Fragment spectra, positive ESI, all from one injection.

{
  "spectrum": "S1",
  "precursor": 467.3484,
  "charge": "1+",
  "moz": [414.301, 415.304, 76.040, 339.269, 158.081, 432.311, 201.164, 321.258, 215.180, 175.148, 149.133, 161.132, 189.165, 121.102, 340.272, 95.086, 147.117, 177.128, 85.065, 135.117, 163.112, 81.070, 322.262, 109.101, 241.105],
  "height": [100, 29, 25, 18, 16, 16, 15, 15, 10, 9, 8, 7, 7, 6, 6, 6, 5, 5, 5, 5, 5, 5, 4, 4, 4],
  "label": ["C26H40NO3+ loss of 2 H2O + NH3", "", "C2H6NO2+", "C24H35O+", "C7H12NO3+", "C26H42NO4+ loss of H2O + NH3", "C15H21+", "C24H33+", "C16H23+", "C13H19+", "C11H17+", "C12H17+", "C14H21+", "", "", "", "C11H15+", "C12H17O+", "", "", "C11H15O+", "C6H9+", "", "C8H13+", ""]
}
Level 3: C26H43NO5 | [M+NH4]+ | Glycoursodeoxycholic acid or isomer | CC(CCC(=O)NCC(=O)O)C1CCC2C3C(O)CC4CC(O)CCC4(C)C3CCC12C. It comes off at 4.3 min.

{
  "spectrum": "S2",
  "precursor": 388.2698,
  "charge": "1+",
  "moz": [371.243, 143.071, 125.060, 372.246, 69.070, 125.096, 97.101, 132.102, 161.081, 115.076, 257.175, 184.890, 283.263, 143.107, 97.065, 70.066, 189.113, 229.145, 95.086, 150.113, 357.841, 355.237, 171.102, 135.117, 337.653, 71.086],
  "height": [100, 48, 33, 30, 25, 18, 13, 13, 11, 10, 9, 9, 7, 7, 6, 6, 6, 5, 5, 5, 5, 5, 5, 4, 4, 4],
  "label": ["C20H35O6+ loss of NH3", "C7H11O3+", "C7H9O2+", "", "C5H9+", "C8H13O+", "C7H13+", "", "C7H13O4+", "C6H11O2+", "C14H25O4+", "", "C18H35O2+", "C8H15O2+", "C6H9O+", "", "C9H17O4+", "C12H21O4+", "C7H11+", "C6H16NO3+", "", "", "C9H15O3+", "C10H15+", "", "C5H11+"]
}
Composition C20H38NO6+; not identified further. Estimated probability 0.92. It comes off at 5.6 min.

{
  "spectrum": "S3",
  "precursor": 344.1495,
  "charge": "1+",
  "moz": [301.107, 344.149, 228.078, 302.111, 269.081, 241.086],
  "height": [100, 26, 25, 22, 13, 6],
  "label": ["C17H17O5+ loss of C2H5N", "precursor", "C14H12O3+•", "", "C16H13O4+ loss of C3H9NO", "C15H13O3+"]
}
Composition C19H22NO5+; not identified further. Estimated probability 0.94. It comes off at 2.7 min.

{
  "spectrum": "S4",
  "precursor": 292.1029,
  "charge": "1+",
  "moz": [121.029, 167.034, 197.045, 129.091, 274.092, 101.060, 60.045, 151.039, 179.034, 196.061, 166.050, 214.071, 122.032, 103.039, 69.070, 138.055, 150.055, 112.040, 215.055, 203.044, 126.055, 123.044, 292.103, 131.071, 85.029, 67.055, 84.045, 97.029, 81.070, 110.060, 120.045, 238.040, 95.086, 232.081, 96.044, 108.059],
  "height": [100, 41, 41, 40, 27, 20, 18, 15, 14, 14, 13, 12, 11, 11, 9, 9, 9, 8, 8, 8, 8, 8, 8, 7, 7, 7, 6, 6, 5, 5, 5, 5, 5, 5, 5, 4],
  "label": ["C7H5O2+", "C8H7O4+", "C9H9O5+ loss of C2H9NO3", "C7H13O2+", "C11H16NO7+ loss of H2O", "C5H9O2+", "C2H6NO+", "C8H7O3+", "C9H7O4+", "C9H10NO4+ loss of C2H8O4", "C8H8NO3+", "C9H12NO5+ loss of C2H6O3", "", "C4H7O3+", "C5H9+", "C7H8NO2+", "C8H8NO2+", "C5H6NO2+", "C9H11O6+ loss of C2H7NO2", "", "C6H8NO2+", "C7H7O2+", "precursor", "C6H11O3+", "C4H5O2+", "C5H7+", "C4H6NO+", "C5H5O2+", "C6H9+", "C6H8NO+", "C7H6NO+", "", "C7H11+", "C9H14NO6+ loss of C2H4O2", "C5H6NO+", ""]
}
Composition C11H18NO8+; not identified further. Estimated probability 1.00. It comes off at 3.8 min.

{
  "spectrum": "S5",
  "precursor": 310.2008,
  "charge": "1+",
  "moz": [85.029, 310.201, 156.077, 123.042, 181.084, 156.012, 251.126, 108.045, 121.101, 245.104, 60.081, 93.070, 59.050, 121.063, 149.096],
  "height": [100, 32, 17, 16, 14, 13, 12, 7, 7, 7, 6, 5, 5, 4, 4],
  "label": ["C4H5O2+", "precursor", "", "", "", "", "", "C6H6NO+", "C9H13+", "", "C3H10N+", "C7H9+", "C3H7O+", "", "C10H13O+"]
}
Composition C17H28NO4+; not identified further. Estimated probability 0.94. It comes off at 3.5 min.

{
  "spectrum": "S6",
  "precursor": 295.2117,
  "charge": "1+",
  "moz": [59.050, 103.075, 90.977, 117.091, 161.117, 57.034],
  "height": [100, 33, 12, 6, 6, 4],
  "label": ["C3H7O+", "C5H11O2+", "", "C6H13O2+", "C8H17O3+", "C3H5O+"]
}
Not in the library, but it fragments like PPG (5) (CC(O)COC(C)COC(C)COC(C)COC(C)CO) offset by -14.0157 = -CH2. That gives C14H30O6 ([M+H]+). Probably one CH2 fewer (demethylated form or lower homolog); the site is not known. Treat the relationship as a lead only. It comes off at 2.8 min.

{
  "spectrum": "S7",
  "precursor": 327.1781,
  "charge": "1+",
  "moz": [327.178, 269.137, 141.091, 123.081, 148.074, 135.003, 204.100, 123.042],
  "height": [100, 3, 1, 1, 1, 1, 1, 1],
  "label": ["precursor", "C12H22NaO5+ loss of C3H6O", "C8H13O2+", "C8H11O+", "", "", "", "C5H8NaO2+"]
}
Likely formula C15H28O6 ([M+Na]+, ion C15H28NaO6+). Another ion of the same compound would help confirm this. Estimated probability 0.93. It comes off at 3.6 min.

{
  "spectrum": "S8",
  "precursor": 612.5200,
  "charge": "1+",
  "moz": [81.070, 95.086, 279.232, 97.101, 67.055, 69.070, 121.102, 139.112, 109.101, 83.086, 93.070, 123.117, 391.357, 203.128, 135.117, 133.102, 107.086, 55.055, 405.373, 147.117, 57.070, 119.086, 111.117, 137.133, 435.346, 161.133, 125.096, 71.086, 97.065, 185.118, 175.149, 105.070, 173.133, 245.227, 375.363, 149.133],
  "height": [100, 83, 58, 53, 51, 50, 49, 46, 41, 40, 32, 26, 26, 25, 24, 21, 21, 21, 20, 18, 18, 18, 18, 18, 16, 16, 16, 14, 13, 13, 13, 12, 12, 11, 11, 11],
  "label": ["C6H9+", "C7H11+", "C18H31O2+", "C7H13+", "C5H7+", "C5H9+", "C9H13+", "C9H15O+", "C8H13+", "C6H11+", "C7H9+", "C9H15+", "C26H47O2+", "C10H19O4+", "C10H15+", "C10H13+", "C8H11+", "C4H7+", "C27H49O2+", "C11H15+", "C4H9+", "C9H11+", "C8H15+", "C10H17+", "", "C12H17+", "C8H13O+", "C5H11+", "C6H9O+", "C10H17O3+", "C13H19+", "C8H9+", "C13H17+", "C18H29+", "C26H47O+", "C11H17+"]
}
Likely formula C36H66O6 ([M+NH4]+, ion C36H70NO6+). Estimated probability 0.88. It comes off at 7.4 min.

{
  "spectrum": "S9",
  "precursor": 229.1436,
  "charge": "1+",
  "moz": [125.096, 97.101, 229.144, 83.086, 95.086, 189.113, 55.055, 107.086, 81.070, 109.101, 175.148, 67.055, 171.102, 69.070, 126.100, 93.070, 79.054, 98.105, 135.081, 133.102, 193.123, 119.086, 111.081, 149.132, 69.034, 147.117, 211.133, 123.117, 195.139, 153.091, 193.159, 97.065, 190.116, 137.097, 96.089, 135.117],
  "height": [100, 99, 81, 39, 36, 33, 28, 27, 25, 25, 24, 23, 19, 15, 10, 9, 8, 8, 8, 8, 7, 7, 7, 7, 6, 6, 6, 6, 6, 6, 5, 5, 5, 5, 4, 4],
  "label": ["C8H13O+", "C7H13+", "precursor", "C6H11+", "C7H11+", "C9H17O4+ loss of C3H4", "C4H7+", "C8H11+", "C6H9+", "C8H13+", "", "C5H7+", "C9H15O3+ loss of C3H6O", "C5H9+", "", "C7H9+", "C6H7+", "", "C9H11O+ loss of C3H10O3", "", "C12H17O2+ loss of 2 H2O", "C9H11+", "C7H11O+", "", "C4H5O+", "", "", "", "", "C9H13O2+ loss of C3H8O2", "", "", "", "C9H13O+ loss of C3H8O3", "", ""]
}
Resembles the [M+H]+ spectrum of MG 9:1;O2 (m/z 263.1489); the precursor differs by -H2O2. So [M+H]+ of C12H20O4. The formula is firmer than the structure. It comes off at 4.0 min.

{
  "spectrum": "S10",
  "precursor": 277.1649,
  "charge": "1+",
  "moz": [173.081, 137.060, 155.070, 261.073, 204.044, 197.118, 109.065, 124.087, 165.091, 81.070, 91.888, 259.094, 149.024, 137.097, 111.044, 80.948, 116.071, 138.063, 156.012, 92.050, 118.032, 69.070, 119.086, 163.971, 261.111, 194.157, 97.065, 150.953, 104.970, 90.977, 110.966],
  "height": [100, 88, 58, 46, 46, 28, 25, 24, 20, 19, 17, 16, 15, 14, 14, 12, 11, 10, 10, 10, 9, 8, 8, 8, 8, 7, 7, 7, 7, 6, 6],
  "label": ["C8H13O4+", "C8H9O2+", "", "", "", "C11H17O3+ loss of C2H8O3", "C7H9O+", "", "C10H13O2+", "C6H9+", "", "", "", "C9H13O+", "C6H7O2+", "", "", "", "", "", "", "C5H9+", "C9H11+", "", "", "", "C6H9O+", "", "", "", ""]
}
Composition C13H25O6+; not identified further. Another ion of the same compound would help confirm this. Estimated probability 0.94. It comes off at 2.9 min.

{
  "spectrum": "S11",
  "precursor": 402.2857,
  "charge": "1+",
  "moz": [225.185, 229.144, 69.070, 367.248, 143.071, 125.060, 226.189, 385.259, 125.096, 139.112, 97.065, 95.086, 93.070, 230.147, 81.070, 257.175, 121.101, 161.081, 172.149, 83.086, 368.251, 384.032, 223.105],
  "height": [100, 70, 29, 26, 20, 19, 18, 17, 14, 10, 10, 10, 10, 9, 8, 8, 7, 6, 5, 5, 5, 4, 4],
  "label": ["C14H25O2+", "C12H21O4+", "C5H9+", "C21H35O5+ loss of H2O + NH3", "C7H11O3+", "C7H9O2+", "", "C21H37O6+ loss of NH3", "C8H13O+", "C9H15O+", "C6H9O+", "C7H11+", "C7H9+", "", "C6H9+", "C14H25O4+", "C9H13+", "C7H13O4+", "", "C6H11+", "", "", ""]
}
Likely formula C21H36O6 ([M+NH4]+, ion C21H40NO6+). Estimated probability 0.91. It comes off at 5.9 min.

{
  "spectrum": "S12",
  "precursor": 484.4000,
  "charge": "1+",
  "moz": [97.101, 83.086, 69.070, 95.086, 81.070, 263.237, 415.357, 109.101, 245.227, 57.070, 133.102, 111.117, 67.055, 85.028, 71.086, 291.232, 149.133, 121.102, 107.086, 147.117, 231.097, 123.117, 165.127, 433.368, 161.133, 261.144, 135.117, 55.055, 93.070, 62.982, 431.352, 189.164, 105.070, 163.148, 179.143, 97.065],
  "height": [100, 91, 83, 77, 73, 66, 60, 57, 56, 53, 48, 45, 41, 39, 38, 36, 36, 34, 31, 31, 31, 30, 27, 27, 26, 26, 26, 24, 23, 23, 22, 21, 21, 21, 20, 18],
  "label": ["C7H13+", "C6H11+", "C5H9+", "C7H11+", "C6H9+", "C18H31O+", "", "C8H13+", "C18H29+", "C4H9+", "C10H13+", "C8H15+", "C5H7+", "C4H5O2+", "C5H11+", "", "C11H17+", "C9H13+", "C8H11+", "C11H15+", "", "C9H15+", "C11H17O+", "", "C12H17+", "", "C10H15+", "C4H7+", "C7H9+", "", "C28H47O3+ loss of 2 H2O + NH3", "C14H21+", "C8H9+", "C12H19+", "C12H19O+", "C6H9O+"]
}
Precursor ion composition C28H54NO5+; no structure assigned. It comes off at 6.9 min.

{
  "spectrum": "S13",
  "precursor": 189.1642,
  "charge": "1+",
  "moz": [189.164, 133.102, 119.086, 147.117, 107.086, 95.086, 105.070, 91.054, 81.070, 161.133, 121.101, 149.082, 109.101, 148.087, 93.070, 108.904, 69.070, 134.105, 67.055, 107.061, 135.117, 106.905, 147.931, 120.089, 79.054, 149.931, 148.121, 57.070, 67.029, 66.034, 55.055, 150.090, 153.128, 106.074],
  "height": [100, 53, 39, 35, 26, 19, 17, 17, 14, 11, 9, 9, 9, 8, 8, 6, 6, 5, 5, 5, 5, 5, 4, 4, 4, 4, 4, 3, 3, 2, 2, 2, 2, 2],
  "label": ["precursor", "C10H13+ loss of C4H8", "C9H11+ loss of C5H10", "C11H15+ loss of C3H6", "C8H11+ loss of C6H10", "C7H11+ loss of C7H10", "C8H9+ loss of C6H12", "C7H7+ loss of C7H14", "C6H9+", "C12H17+ loss of C2H4", "C9H13+ loss of C5H8", "", "C8H13+ loss of C6H8", "", "C7H9+ loss of C7H12", "", "C5H9+", "", "C5H7+", "", "C10H15+ loss of C4H6", "", "", "", "C6H7+", "", "", "C4H9+", "", "", "C4H7+", "", "", ""]
}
Composition C14H21+; not identified further. Estimated probability 1.00. It comes off at 7.0 min.

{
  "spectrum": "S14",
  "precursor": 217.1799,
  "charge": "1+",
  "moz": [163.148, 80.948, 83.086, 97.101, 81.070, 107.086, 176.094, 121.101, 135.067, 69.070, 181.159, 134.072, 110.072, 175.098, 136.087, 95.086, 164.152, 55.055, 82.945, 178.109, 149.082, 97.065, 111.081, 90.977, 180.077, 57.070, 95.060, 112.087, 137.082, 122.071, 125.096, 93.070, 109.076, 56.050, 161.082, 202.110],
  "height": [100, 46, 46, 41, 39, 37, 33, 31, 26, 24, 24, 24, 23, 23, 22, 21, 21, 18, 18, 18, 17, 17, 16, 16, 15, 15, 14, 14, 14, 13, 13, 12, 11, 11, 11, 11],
  "label": ["C12H19+ loss of 3 H2O", "", "C6H11+", "C7H13+", "C6H9+", "C8H11+", "", "C9H13+ loss of C3H12O3", "", "C5H9+", "C12H21O+ loss of 2 H2O", "", "", "", "", "C7H11+", "", "C4H7+", "", "", "", "C6H9O+", "C7H11O+", "", "", "C4H9+", "", "", "", "", "", "C7H9+", "", "", "", ""]
}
Composition C12H25O3+; not identified further. Estimated probability 0.99. It comes off at 7.4 min.
Candidates for C12H24O3 [M+H]+, with the chance of each: 12-Hydroxy lauric acid, O=C(O)CCCCCCCCCCCO, p=10%; 5-hydroxydodecanoic acid, CCCCCCCC(O)CCCC(=O)O, p=6%; something else, p=84%

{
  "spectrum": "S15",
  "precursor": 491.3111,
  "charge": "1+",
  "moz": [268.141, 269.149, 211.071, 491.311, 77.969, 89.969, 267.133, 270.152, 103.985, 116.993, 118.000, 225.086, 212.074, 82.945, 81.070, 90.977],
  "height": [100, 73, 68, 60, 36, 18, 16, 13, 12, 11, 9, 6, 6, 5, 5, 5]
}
No confident match or formula. It comes off at 6.8 min.

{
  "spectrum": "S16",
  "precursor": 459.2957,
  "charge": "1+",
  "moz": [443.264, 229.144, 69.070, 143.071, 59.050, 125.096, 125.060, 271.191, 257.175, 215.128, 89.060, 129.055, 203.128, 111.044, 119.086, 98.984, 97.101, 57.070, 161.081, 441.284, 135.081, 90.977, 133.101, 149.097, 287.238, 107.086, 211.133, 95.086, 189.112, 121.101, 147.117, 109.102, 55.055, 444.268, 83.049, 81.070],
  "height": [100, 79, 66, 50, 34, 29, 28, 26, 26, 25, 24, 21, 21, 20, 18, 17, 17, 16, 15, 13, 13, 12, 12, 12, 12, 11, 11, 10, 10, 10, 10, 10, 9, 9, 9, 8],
  "label": ["C23H39O8+ loss of CH4", "C12H21O4+", "C5H9+", "C7H11O3+", "C3H7O+", "C8H13O+", "C7H9O2+", "C15H27O4+", "C14H25O4+", "C11H19O4+", "C4H9O2+", "C6H9O3+", "C10H19O4+", "C6H7O2+", "C9H11+", "", "C7H13+", "C4H9+", "C7H13O4+", "", "C9H11O+", "", "C10H13+", "C10H13O+", "", "C8H11+", "C12H19O3+", "C7H11+", "C9H17O4+", "C9H13+", "C11H15+", "C8H13+", "C4H7+", "", "C5H7O+", "C6H9+"]
}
Likely formula C24H42O8 ([M+H]+, ion C24H43O8+). Estimated probability 0.92. It comes off at 5.6 min.

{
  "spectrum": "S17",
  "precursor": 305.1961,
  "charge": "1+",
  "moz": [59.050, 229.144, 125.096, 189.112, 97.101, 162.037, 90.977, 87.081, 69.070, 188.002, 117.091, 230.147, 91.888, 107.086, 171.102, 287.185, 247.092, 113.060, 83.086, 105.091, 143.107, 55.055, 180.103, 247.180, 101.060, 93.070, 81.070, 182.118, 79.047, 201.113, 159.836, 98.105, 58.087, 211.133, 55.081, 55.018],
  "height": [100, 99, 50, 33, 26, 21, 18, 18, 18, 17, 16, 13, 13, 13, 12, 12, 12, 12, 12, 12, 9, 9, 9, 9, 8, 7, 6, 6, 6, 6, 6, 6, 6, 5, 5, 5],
  "label": ["C3H7O+", "C12H21O4+ loss of C3H8O2", "C8H13O+", "C9H17O4+", "C7H13+", "", "", "C5H11O+", "C5H9+", "", "C6H13O2+", "", "", "C8H11+", "C9H15O3+", "C15H27O5+ loss of H2O", "", "C6H9O2+", "C6H11+", "C5H13O2+", "C8H15O2+", "C4H7+", "", "", "C5H9O2+", "C7H9+", "C6H9+", "", "", "C10H17O4+", "", "", "", "C12H19O3+ loss of C3H10O3", "", "C3H3O+"]
}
Likely formula C15H28O6 ([M+H]+, ion C15H29O6+). Estimated probability 0.96. It comes off at 3.7 min.
Candidates for C15H28O6 [M+H]+, with the chance of each: 9-[2-(2-hydroxypropoxy)propoxy]-9-oxononanoic acid, CC(O)COC(C)COC(=O)CCCCCCCC(=O)O, p=5%; bis(3-hydroxypropyl) nonanedioate, O=C(CCCCCCCC(=O)OCCCO)OCCCO, p=4%; bis(2-hydroxypropyl) nonanedioate, CC(O)COC(=O)CCCCCCCC(=O)OCC(C)O, p=3%; something else, p=88%

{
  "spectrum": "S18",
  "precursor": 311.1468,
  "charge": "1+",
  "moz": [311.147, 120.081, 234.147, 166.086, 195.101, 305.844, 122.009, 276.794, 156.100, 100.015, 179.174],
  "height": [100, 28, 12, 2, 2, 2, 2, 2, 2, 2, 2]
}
No confident match or formula. It comes off at 3.1 min.

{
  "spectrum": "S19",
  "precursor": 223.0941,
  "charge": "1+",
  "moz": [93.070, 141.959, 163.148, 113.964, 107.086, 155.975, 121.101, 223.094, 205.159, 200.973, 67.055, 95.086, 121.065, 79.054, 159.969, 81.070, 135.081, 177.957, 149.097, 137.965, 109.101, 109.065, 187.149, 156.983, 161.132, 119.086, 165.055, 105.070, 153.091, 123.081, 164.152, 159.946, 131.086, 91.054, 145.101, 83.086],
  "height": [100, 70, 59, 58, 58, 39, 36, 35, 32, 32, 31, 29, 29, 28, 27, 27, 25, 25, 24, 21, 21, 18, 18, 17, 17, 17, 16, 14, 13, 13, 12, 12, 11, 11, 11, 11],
  "label": ["C7H9+", "", "", "", "C8H11+", "", "C9H13+", "precursor", "", "", "C5H7+", "C7H11+", "C8H9O+", "C6H7+", "", "C6H9+", "C9H11O+ loss of CH5NaO3", "", "C10H13O+ loss of H3NaO3", "", "C8H13+", "C7H9O+", "", "", "", "C9H11+", "", "C8H9+", "C9H13O2+ loss of CH3NaO2", "C8H11O+", "", "", "C10H11+ loss of H5NaO4", "C7H7+", "", "C6H11+"]
}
Composition C10H16NaO4+; not identified further. Another ion of the same compound would help confirm this. Estimated probability 0.97. It comes off at 3.6 min.

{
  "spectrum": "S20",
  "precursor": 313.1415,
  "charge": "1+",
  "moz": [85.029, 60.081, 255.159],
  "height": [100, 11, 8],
  "label": ["C4H5O2+", "", "C14H23O4+ loss of H3KO"]
}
Likely formula C14H26O5 ([M+K]+, ion C14H26KO5+). Another ion of the same compound would help confirm this. Estimated probability 0.90. It comes off at 3.9 min.

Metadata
Organism: Homo sapiens
Instrument: Q Exactive
Study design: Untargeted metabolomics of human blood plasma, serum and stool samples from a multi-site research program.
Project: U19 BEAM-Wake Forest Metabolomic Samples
Tags: Serum, Plasma, Fecal
